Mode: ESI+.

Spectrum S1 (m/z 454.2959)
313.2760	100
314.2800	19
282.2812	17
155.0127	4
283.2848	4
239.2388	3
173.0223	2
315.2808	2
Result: lysophosphatidylethanolamine; LPE 16:0; C21H44NO7P; [M+H]+. Branching and the place of the chain on the backbone are not determined. Eluted at 418 s.

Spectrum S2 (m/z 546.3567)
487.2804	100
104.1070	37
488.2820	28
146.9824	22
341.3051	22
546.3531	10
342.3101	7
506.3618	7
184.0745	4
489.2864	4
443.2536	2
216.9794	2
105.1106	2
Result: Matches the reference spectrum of LPC 18:0: C26H54NO7P, ion [M+Na]+. Belongs to lysophosphatidylcholine. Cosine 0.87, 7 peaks. Eluted at 512 s.
Annotated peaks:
  104.1070: C5H14NO+
  146.9824: C2H5NaO4P+
  341.3051: C21H41O3+
  487.2804: C23H45NaO7P+ (loss of C3H9N)
  546.3531: C26H54NNaO7P+ (precursor)

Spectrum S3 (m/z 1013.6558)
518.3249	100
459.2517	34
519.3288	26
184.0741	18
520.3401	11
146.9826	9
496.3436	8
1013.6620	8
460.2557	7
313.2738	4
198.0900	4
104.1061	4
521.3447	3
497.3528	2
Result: Composition C48H100N2NaO14P2+; not identified further. Class: Glycerophospholipids. Confidence 0.99. Eluted at 410 s.
Annotated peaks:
  146.9826: C2H5NaO4P+
  1013.6620: C48H100N2NaO14P2+ (precursor)

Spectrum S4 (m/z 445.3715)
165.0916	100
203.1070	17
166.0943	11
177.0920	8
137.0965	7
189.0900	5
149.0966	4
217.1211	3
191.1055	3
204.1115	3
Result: Composition C29H49O3+; not identified further. Class: Prenol lipids. Confidence 1.00. Eluted at 601 s.
Annotated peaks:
  137.0965: C9H13O+
  149.0966: C10H13O+
  165.0916: C10H13O2+
  177.0920: C11H13O2+
  203.1070: C13H15O2+

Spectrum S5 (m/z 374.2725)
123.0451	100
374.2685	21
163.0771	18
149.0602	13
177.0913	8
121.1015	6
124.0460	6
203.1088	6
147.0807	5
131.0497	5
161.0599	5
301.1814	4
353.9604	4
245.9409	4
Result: Composition C23H36NO3+; not identified further. Class: Phenols. Confidence 1.00. Eluted at 420 s.
Annotated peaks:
  121.1015: C9H13+
  123.0451: C7H7O2+
  131.0497: C9H7O+
  147.0807: C10H11O+
  149.0602: C9H9O2+
  161.0599: C10H9O2+
  177.0913: C11H13O2+ (loss of C12H23NO)
  301.1814: C19H25O3+ (loss of C4H11N)
  374.2685: C23H36NO3+ (precursor)

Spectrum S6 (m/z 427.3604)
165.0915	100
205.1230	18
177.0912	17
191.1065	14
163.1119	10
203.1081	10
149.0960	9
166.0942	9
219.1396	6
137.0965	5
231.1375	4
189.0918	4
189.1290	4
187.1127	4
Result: Composition C29H47O2+; not identified further. Class: Prenol lipids. Confidence 0.94. Eluted at 678 s.
Annotated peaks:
  137.0965: C9H13O+
  149.0960: C10H13O+
  163.1119: C11H15O+
  165.0915: C10H13O2+
  177.0912: C11H13O2+
  189.0918: C12H13O2+
  191.1065: C12H15O2+
  203.1081: C13H15O2+
  205.1230: C13H17O2+
  231.1375: C15H19O2+ (loss of C14H28)
Candidates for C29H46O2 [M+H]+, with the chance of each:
  CC(C)=CCCC(C)=CCCC(C)CCCC1(C)CCc2c(C)c(O)c(C)c(C)c2O1: 0.46
  not listed: 0.54

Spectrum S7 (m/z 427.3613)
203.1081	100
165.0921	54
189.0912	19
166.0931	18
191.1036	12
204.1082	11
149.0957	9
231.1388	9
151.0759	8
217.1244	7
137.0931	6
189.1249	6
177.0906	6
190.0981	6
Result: Composition C29H47O2+; not identified further. Class: Prenol lipids. Confidence 0.93. Eluted at 602 s.
Annotated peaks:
  149.0957: C10H13O+
  151.0759: C9H11O2+
  165.0921: C10H13O2+
  177.0906: C11H13O2+
  189.0912: C12H13O2+
  203.1081: C13H15O2+
  231.1388: C15H19O2+ (loss of C14H28)
Candidates, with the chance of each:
  CC(C)=CCCC(C)=CCCC(C)CCCC1(C)CCc2c(C)c(O)c(C)c(C)c2O1 as [M+H]+: 0.19
  Cc1c(C)c2c(c(C)c1O)CC(=O)C(C)(CCCC(C)CCCC(C)CCCC(C)C)O2 as [M+H-H2O]+: 0.07
  not listed: 0.74

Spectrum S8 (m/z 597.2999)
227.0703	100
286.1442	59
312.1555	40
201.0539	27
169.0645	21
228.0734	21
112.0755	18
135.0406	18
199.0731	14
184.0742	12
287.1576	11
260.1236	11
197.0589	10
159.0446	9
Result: C36H41N2O6+; most likely C36H40N2O6 as [M+H]+. No structure assigned. Class: Benzodioxoles. Confidence 0.93. Eluted at 471 s.
Annotated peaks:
  112.0755: C6H10NO+
  135.0406: C3H7N2O4+
  159.0446: C10H7O2+
  169.0645: C12H9O+
  184.0742: C9H12O4+•
  227.0703: C14H11O3+
  286.1442: C17H20NO3+
Candidates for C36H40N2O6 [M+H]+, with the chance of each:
  O=C(C1C=CC(C=Cc2ccc3c(c2)OCO3)C(C=Cc2ccc3c(c2)OCO3)C1C(=O)N1CCCCC1)N1CCCCC1: 0.07
  Pipercyclobutanamide B, O=C(C=CC1C(C=CC=Cc2ccc3c(c2)OCO3)C(C(=O)N2CCCCC2)C1c1ccc2c(c1)OCO2)N1CCCCC1: 0.05
  O=C(C=CC1C(C=Cc2ccc3c(c2)OCO3)C(C=Cc2ccc3c(c2)OCO3)C1C(=O)N1CCCCC1)N1CCCCC1: 0.04
  O=C(C=CC1C(C=Cc2ccc3c(c2)OCO3)C(C=CC(=O)N2CCCCC2)C1c1ccc2c(c1)OCO2)N1CCCCC1 (in silico): 0.04
  not listed: 0.80

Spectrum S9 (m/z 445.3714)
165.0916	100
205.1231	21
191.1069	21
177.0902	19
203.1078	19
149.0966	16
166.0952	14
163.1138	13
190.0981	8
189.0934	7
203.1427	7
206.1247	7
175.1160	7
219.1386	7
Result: Composition C29H49O3+; not identified further. Class: Prenol lipids. Confidence 1.00. Eluted at 679 s.
Annotated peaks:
  149.0966: C10H13O+
  165.0916: C10H13O2+
  191.1069: C12H15O2+
  203.1078: C13H15O2+
  203.1427: C14H19O+
  205.1231: C13H17O2+
  219.1386: C14H19O2+
Candidates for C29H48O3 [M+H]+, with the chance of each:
  Cc1c(C)c2c(c(C)c1O)CC(=O)C(C)(CCCC(C)CCCC(C)CCCC(C)C)O2: 0.07
  Cc1c(C)c2c(c(C)c1O)CCC(C)(CCCC(C)CCCC(C)CCCC(C)C=O)O2 (in silico): 0.05
  not listed: 0.88

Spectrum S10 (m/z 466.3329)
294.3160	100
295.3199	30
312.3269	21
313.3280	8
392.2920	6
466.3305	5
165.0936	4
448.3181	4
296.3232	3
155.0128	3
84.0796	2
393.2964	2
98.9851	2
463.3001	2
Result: C23H49NO6P+; most likely C23H48NO6P as [M+H]+. No structure assigned. Class: Glycerophospholipids. Confidence 0.97. Eluted at 530 s.
Annotated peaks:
  294.3160: C20H40N+ (loss of C3H9O6P)
  312.3269: C20H42NO+ (loss of C3H7O5P)
  392.2920: C20H43NO4P+ (loss of C3H6O2)
  466.3305: C23H49NO6P+ (precursor)
Candidates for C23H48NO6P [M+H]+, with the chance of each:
  CCCCCCCCC=CCCCCCCCCNCCOP(=O)(O)OCC(O)CO (in silico): 0.09
  not listed: 0.91

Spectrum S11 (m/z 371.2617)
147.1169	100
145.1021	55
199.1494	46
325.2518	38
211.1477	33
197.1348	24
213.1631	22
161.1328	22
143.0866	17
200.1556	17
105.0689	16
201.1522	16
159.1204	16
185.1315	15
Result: Composition C24H35O3+; not identified further. Class: Steroids and steroid derivatives. Confidence 1.00. Eluted at 335 s.
Annotated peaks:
  143.0866: C11H11+
  145.1021: C11H13+
  147.1169: C11H15+
  161.1328: C12H17+
  199.1494: C15H19+ (loss of C9H16O3)
  211.1477: C16H19+ (loss of C8H16O3)
Candidates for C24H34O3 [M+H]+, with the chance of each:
  CC(CCC(=O)O)C1CCC2C3C=CC4C=CCCC4(C)C3CC(=O)C12C (in silico): 0.10
  3-Oxo-5beta-chola-8(14),11-dien-24-oic Acid, CC(CCC(=O)O)C1CCC2=C3CCC4CC(=O)CCC4(C)C3C=CC21C: 0.04
  not listed: 0.86

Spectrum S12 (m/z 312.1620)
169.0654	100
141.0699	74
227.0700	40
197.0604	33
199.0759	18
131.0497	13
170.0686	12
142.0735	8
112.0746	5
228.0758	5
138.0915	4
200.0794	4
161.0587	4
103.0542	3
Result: Composition C19H22NO3+; not identified further. Class: Benzodioxoles. Confidence 1.00. Eluted at 366 s.
Annotated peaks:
  131.0497: C9H7O+ (loss of C10H15NO2)
  141.0699: C11H9+ (loss of C8H13NO3)
  169.0654: C12H9O+ (loss of C7H13NO2)
  197.0604: C13H9O2+ (loss of C6H13NO)
  199.0759: C13H11O2+ (loss of C6H11NO)
  227.0700: C14H11O3+ (loss of C5H11N)

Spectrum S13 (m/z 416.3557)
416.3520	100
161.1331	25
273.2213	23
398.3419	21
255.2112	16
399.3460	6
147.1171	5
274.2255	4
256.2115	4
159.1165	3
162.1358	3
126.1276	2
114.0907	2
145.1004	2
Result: Formula C27H45NO2, ion [M+H]+. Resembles Tomatidine (CC1CCC2(NC1)OC1CC3C4CCC5CC(O)CCC5(C)C4CCC3(C)C1C2C) but not peak for peak; possibly an isomer. Belongs to Steroids and steroid derivatives. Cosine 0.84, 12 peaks. Eluted at 268 s.
Annotated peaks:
  114.0907: C6H12NO+
  126.1276: C8H16N+
  147.1171: C11H15+
  159.1165: C12H15+
  161.1331: C12H17+
  255.2112: C19H27+ (loss of C8H19NO2)
  273.2213: C19H29O+ (loss of C8H17NO)
  398.3419: C27H44NO+ (loss of H2O)
  416.3520: C27H46NO2+ (precursor)

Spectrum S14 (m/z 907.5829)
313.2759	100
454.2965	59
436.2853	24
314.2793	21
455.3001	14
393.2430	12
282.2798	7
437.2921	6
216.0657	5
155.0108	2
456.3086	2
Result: Composition C42H89N2O14P2+; not identified further. Class: Glycerophospholipids. Confidence 1.00. Eluted at 419 s.
Annotated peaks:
  216.0657: C12H10NO3+
  282.2798: C18H36NO+
  313.2759: C19H37O3+
  454.2965: C28H40NO4+

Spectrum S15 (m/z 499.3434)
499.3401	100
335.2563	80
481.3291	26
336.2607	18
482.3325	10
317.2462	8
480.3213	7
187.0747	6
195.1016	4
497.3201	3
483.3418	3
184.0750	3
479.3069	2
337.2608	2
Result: C29H48NaO5+; most likely C29H48O5 as [M+Na]+. No structure assigned. Class: Prenol lipids. Confidence 0.98. Eluted at 518 s.
Annotated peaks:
  195.1016: C11H15O3+
  317.2462: C19H34NaO2+ (loss of C10H14O3)
  335.2563: C19H36NaO3+ (loss of C10H12O2)
  481.3291: C29H46NaO4+ (loss of H2O)
  499.3401: C29H48NaO5+ (precursor)
Candidates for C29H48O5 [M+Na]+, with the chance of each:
  CC1=C(C)C(=O)C(CCC(C)(O)CCCC(C)CCCC(C)CCCC(C)C(=O)O)=C(C)C1=O: 0.20
  Cc1c(C)c2c(c(C)c1O)CCC(C)(CCCC(C)CCCC(C)(O)CCCC(C)C(=O)O)O2 (in silico): 0.14
  not listed: 0.66

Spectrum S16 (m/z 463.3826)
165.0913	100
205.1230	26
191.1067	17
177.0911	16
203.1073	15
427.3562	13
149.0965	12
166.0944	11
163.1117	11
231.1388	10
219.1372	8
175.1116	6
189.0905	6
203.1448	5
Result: C29H51O4+; most likely C29H50O4 as [M+H]+. No structure assigned. Class: Prenol lipids. Confidence 0.98. Eluted at 679 s.
Annotated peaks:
  149.0965: C10H13O+
  163.1117: C11H15O+
  165.0913: C10H13O2+
  175.1116: C12H15O+
  177.0911: C11H13O2+
  189.0905: C12H13O2+
  191.1067: C12H15O2+
  203.1073: C13H15O2+
  205.1230: C13H17O2+
  231.1388: C15H19O2+
  427.3562: C29H47O2+ (loss of 2 H2O)
Candidates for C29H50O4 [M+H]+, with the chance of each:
  Cc1c(C)c2c(c(C)c1O)CCC(C)(CCCC(C)CCCC(C)(O)CCCC(C)(C)O)O2: 0.22
  Cc1c(C)c2c(c(C)c1O)CCC(C)(CCCC(C)CC(O)CC(C)CCCC(C)(C)O)O2: 0.05
  CC1=C(C)C(=O)C(CCC(C)(O)CCCC(C)CCCC(C)CCCC(C)CO)=C(C)C1=O: 0.04
  not listed: 0.69

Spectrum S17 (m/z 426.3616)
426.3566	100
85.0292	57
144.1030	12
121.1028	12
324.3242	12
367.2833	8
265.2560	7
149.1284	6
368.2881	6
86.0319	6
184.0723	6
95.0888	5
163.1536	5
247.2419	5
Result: Lipid: CAR 18:1 (C25H47NO4, [M+H]+). Eluted at 512 s.
Annotated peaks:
  85.0292: C4H5O2+
  144.1030: C7H14NO2+
  247.2419: C18H31+ (loss of C7H17NO4)
  426.3566: C25H48NO4+ (precursor)

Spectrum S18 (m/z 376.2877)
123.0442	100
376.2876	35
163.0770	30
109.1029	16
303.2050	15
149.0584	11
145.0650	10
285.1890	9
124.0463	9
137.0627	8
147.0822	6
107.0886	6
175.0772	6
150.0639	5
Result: Composition C23H38NO3+; not identified further. Confidence 0.91. Eluted at 439 s.
Annotated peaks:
  123.0442: C7H7O2+
  145.0650: C10H9O+
  376.2876: C23H38NO3+ (precursor)

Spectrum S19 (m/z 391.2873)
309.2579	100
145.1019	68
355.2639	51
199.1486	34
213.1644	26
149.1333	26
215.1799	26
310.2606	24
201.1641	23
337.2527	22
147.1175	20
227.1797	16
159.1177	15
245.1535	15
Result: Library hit: 12-Ketolithocholic acid; C24H38O4; [M+H]+; CC(CCC(=O)O)C1CCC2C3CCC4CC(O)CCC4(C)C3CC(=O)C12C. Belongs to Lipids and lipid-like molecules > Steroids and steroid derivatives. Eluted at 326 s.
Annotated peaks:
  145.1019: C11H13+
  147.1175: C11H15+
  149.1333: C11H17+
  159.1177: C12H15+
  199.1486: C15H19+ (loss of C9H20O4)
  201.1641: C15H21+ (loss of C9H18O4)
  213.1644: C16H21+ (loss of C8H18O4)
  215.1799: C16H23+ (loss of C8H16O4)
  227.1797: C17H23+ (loss of C7H16O4)
  245.1535: C16H21O2+ (loss of C8H18O2)
  309.2579: C23H33+ (loss of CH6O4)
  337.2527: C24H33O+ (loss of 3 H2O)
  355.2639: C24H35O2+ (loss of 2 H2O)

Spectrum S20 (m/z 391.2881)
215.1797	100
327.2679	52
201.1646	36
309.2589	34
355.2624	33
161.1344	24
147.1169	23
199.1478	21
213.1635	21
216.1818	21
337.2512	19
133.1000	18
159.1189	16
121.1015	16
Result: Putatively 12-Ketolithocholic acid (C24H38O4, [M+H]+): CC(CCC(=O)O)C1CCC2C3CCC4CC(O)CCC4(C)C3CC(=O)C12C Isomers are not excluded. Compound class: Lipids and lipid-like molecules / Steroids and steroid derivatives. Eluted at 297 s.
Annotated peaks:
  121.1015: C9H13+
  147.1169: C11H15+
  199.1478: C15H19+ (loss of C9H20O4)
  201.1646: C15H21+ (loss of C9H18O4)
  213.1635: C16H21+ (loss of C8H18O4)
  215.1797: C16H23+ (loss of C8H16O4)
  309.2589: C23H33+ (loss of CH6O4)
  327.2679: C23H35O+ (loss of CH2O2 + H2O)

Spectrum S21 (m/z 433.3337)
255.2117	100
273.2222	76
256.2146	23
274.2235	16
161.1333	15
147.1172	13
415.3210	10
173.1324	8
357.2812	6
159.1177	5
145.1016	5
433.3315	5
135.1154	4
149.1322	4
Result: Composition C27H45O4+; not identified further. Confidence 1.00. Eluted at 504 s.
Annotated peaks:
  145.1016: C11H13+
  147.1172: C11H15+
  159.1177: C12H15+
  161.1333: C12H17+
  173.1324: C13H17+
  255.2117: C19H27+ (loss of C8H18O4)
  273.2222: C19H29O+ (loss of C8H16O3)
  357.2812: C24H37O2+ (loss of C3H8O2)
  415.3210: C27H43O3+ (loss of H2O)
  433.3315: C27H45O4+ (precursor)

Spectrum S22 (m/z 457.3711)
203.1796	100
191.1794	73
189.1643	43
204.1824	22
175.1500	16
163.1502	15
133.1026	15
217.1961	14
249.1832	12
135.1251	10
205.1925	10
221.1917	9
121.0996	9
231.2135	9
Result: Composition C30H49O3+; not identified further. Another ion of the same compound would help confirm this. Confidence 0.98. Eluted at 594 s.
Annotated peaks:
  189.1643: C14H21+
  191.1794: C14H23+
  203.1796: C15H23+
  217.1961: C16H25+

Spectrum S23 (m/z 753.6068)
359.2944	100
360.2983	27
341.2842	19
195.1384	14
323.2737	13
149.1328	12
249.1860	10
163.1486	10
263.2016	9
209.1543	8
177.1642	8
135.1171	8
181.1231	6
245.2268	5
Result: Composition C48H81O6+; not identified further. Class: Steroids and steroid derivatives. Confidence 1.00. Eluted at 487 s.
Annotated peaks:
  135.1171: C10H15+
  149.1328: C11H17+
  163.1486: C12H19+
  177.1642: C13H21+
  181.1231: C11H17O2+
  195.1384: C12H19O2+
  209.1543: C13H21O2+
  245.2268: C18H29+
  249.1860: C16H25O2+
  263.2016: C17H27O2+
  323.2737: C24H35+
  341.2842: C24H37O+
  359.2944: C24H39O2+

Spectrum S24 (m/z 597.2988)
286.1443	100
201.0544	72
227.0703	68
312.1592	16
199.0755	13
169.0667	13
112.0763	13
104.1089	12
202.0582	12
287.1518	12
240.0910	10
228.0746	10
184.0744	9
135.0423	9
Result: C36H41N2O6+; most likely C36H40N2O6 as [M+H]+. No structure assigned. Class: Benzodioxoles. Confidence 0.93. Eluted at 433 s.
Annotated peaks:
  112.0763: C6H10NO+
  199.0755: C13H11O2+
  201.0544: C12H9O3+
  227.0703: C14H11O3+
  286.1443: C17H20NO3+
  287.1518: C17H21NO3+•
  312.1592: C19H22NO3+
Candidates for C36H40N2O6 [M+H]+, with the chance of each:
  O=C(C=CC1C(C=Cc2ccc3c(c2)OCO3)C(C=Cc2ccc3c(c2)OCO3)C1C(=O)N1CCCCC1)N1CCCCC1: 0.10
  O=C(C=CC1C(C=Cc2ccc3c(c2)OCO3)C(C=CC(=O)N2CCCCC2)C1c1ccc2c(c1)OCO2)N1CCCCC1 (in silico): 0.08
  Pipercyclobutanamide B, O=C(C=CC1C(C=CC=Cc2ccc3c(c2)OCO3)C(C(=O)N2CCCCC2)C1c1ccc2c(c1)OCO2)N1CCCCC1: 0.06
  not listed: 0.76

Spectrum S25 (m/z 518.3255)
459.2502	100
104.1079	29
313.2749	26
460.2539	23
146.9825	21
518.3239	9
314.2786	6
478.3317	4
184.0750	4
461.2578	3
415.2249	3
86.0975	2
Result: C24H50NO7P, [M+Na]+: LPC 16:0 or an isomer (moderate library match). (lysophosphatidylcholine). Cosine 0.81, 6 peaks. Eluted at 425 s.
Annotated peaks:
  86.0975: C5H12N+
  104.1079: C5H14NO+
  146.9825: C2H5NaO4P+
  313.2749: C19H37O3+
  459.2502: C21H41NaO7P+ (loss of C3H9N)
  518.3239: C24H50NNaO7P+ (precursor)

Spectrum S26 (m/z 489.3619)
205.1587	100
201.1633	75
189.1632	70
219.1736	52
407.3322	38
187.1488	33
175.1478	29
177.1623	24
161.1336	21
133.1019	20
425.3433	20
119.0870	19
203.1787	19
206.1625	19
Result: euscaphic acid, CC1CCC2(C(=O)O)CCC3(C)C(=CCC4C5(C)CC(O)C(O)C(C)(C)C5CCC43C)C2C1(C)O or a close isomer (C30H48O5, [M+H]+). Class: Prenol lipids. Confidence 0.90. Eluted at 305 s.
Annotated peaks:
  133.1019: C10H13+
  161.1336: C12H17+
  175.1478: C13H19+
  187.1488: C14H19+
  201.1633: C15H21+
  205.1587: C14H21O+
  407.3322: C29H43O+ (loss of CH6O4)
  425.3433: C29H45O2+ (loss of CH2O2 + H2O)
Candidates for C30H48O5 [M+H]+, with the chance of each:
  euscaphic acid, CC1CCC2(C(=O)O)CCC3(C)C(=CCC4C5(C)CC(O)C(O)C(C)(C)C5CCC43C)C2C1(C)O: 0.24
  arjunic acid, CC1(C)CCC2(C(=O)O)CCC3(C)C(=CCC4C5(C)CC(O)C(O)C(C)(C)C5CCC43C)C2C1O: 0.07
  CC(C(=O)O)C1(O)CCC2C3=CCC4C5(C)CC(O)C(O)C(C)(C)C5CCC4(C)C3(C)CCC21C: 0.04
  CC1(C)CCC2(C(=O)O)CCC3(C)C(=CCC4C5(C)CC(O)C(O)C(C)(C)C5CCC43C)C2(O)C1: 0.04
  not listed: 0.61

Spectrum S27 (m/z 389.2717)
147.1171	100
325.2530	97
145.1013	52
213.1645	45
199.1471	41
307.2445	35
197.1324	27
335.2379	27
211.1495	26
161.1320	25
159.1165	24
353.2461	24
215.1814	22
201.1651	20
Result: Composition C24H37O4+; not identified further. Class: Steroids and steroid derivatives. Confidence 1.00. Eluted at 334 s.
Annotated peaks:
  145.1013: C11H13+
  147.1171: C11H15+
  159.1165: C12H15+
  161.1320: C12H17+
  197.1324: C15H17+ (loss of C9H20O4)
  201.1651: C15H21+ (loss of C9H16O4)
  211.1495: C16H19+ (loss of C8H18O4)
  213.1645: C16H21+ (loss of C8H16O4)
  325.2530: C23H33O+ (loss of CH2O2 + H2O)
  335.2379: C24H31O+ (loss of 3 H2O)

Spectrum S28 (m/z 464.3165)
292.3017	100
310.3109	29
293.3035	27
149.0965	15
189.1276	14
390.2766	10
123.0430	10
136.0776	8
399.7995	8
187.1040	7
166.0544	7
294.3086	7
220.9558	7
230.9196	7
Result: Composition C23H47NO6P+; not identified further. Confidence 0.98. Eluted at 463 s.
Annotated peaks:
  149.0965: C10H13O+
  189.1276: C13H17O+
  292.3017: C20H38N+ (loss of C3H9O6P)
  310.3109: C20H40NO+ (loss of C3H7O5P)
  390.2766: C20H41NO4P+ (loss of C3H6O2)

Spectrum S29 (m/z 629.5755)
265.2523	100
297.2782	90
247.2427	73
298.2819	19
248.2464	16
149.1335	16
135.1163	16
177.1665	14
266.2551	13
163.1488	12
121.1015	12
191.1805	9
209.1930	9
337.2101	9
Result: Composition C38H77O6+; not identified further. Class: Fatty Acyls. Confidence 0.99. Eluted at 660 s.
Annotated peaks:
  121.1015: C9H13+
  135.1163: C10H15+
  149.1335: C11H17+
  163.1488: C12H19+
  191.1805: C14H23+
  247.2427: C18H31+
  265.2523: C18H33O+
  297.2782: C19H37O2+

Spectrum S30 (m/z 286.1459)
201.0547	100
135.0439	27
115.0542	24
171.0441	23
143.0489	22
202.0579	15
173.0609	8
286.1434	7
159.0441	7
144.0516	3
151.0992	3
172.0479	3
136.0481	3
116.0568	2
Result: Neutral formula C17H19NO3 ([M+H]+); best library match Piperine, SMILES O=C(C=CC=Cc1ccc2c(c1)OCO2)N1CCCCC1. Belongs to Alkaloids and derivatives. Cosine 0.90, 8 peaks. Eluted at 313 s.
Annotated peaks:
  115.0542: C9H7+ (loss of C8H13NO3)
  135.0439: C8H7O2+ (loss of C9H13NO)
  143.0489: C10H7O+ (loss of C7H13NO2)
  159.0441: C10H7O2+ (loss of C7H13NO)
  171.0441: C11H7O2+ (loss of C6H13NO)
  173.0609: C11H9O2+ (loss of C6H11NO)
  201.0547: C12H9O3+ (loss of C5H11N)
  286.1434: C17H20NO3+ (precursor)

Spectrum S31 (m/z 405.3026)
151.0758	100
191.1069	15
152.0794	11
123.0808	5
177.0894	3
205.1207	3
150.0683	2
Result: Composition C25H41O4+; not identified further. Class: Prenol lipids. Confidence 1.00. Eluted at 578 s.
Annotated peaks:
  123.0808: C8H11O+
  151.0758: C9H11O2+
  191.1069: C12H15O2+

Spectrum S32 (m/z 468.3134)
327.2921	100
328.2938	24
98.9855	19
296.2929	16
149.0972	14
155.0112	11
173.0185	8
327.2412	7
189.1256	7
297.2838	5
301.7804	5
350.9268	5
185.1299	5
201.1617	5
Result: Level 3: LPE 17:0 | C22H46NO7P | [M+H]+. Branching and the place of the chain on the backbone are not determined. Eluted at 451 s.
Annotated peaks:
  149.0972: C10H13O+
  155.0112: C3H8O5P+

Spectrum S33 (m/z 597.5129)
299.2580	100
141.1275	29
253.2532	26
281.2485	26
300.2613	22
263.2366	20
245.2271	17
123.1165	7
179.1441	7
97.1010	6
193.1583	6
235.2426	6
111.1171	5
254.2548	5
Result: Composition C36H69O6+; not identified further. Confidence 0.94. Eluted at 545 s.
Annotated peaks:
  97.1010: C7H13+
  111.1171: C8H15+
  123.1165: C9H15+
  141.1275: C9H17O+
  179.1441: C12H19O+
  193.1583: C13H21O+
  235.2426: C17H31+
  245.2271: C18H29+
  253.2532: C17H33O+
  263.2366: C18H31O+
  281.2485: C18H33O2+
  299.2580: C18H35O3+

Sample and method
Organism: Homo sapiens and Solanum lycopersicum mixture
Acquired on: maXis
Sample metadata: extract: 70/30 methanol/water, SPE Oasis HLB; material: mixture of human serum (NIST SRM 1950), human fecal extracts and tomato seedling extract; serum percent: 75
Title: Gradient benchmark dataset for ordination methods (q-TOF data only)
